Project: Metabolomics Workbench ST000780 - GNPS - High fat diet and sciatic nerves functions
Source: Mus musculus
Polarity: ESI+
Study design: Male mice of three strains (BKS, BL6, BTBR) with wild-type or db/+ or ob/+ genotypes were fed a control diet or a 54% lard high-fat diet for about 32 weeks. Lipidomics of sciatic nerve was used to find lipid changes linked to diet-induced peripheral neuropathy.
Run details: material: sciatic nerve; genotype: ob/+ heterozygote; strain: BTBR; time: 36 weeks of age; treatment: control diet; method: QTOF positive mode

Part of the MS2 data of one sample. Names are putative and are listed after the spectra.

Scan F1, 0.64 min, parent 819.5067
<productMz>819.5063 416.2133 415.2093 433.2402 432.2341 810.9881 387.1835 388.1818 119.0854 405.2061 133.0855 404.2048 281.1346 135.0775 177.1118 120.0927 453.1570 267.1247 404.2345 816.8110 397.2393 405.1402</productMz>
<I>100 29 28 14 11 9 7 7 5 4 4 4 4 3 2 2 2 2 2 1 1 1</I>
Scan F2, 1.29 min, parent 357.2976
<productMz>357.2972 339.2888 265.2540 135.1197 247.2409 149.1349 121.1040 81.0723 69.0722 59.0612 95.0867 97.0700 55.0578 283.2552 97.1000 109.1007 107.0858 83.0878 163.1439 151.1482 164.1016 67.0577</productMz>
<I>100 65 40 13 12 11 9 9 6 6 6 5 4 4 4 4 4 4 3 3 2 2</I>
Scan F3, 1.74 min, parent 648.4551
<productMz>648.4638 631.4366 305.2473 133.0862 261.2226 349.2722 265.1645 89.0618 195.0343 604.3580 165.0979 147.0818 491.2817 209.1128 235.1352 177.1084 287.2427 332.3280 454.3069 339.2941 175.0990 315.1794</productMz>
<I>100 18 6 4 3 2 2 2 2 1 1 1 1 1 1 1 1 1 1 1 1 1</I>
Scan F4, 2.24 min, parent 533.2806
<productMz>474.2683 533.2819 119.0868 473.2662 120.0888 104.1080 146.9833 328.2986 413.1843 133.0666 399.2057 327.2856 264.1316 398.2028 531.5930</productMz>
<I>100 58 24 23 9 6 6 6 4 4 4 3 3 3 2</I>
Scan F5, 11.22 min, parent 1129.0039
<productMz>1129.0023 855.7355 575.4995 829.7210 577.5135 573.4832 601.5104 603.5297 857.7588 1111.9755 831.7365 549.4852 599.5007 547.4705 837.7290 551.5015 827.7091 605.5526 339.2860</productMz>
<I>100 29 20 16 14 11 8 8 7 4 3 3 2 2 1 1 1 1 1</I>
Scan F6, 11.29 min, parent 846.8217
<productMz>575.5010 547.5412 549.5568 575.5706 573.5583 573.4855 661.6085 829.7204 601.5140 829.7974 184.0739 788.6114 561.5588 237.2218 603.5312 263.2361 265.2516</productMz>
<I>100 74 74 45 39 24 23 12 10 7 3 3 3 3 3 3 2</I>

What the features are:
F1 (819.5067): Unknown.
F2 (357.2976): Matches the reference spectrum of MG 18:1: C21H40O4, ion [M+H]+. The chain is known only by its carbons and double bonds.
Fragment ions: 95.0867 C7H11+; 107.0858 C8H11+; 109.1007 C8H13+; 151.1482 C11H19+; 247.2409 C18H31+; 265.2540 C18H33O+ loss of C3H8O3; 339.2888 C21H39O3+ loss of H2O; 357.2972 C21H41O4+ precursor
F3 (648.4551): Unassigned.
F4 (533.2806): No annotation.
F5 (1129.0039): Unassigned.
F6 (846.8217): Unknown.
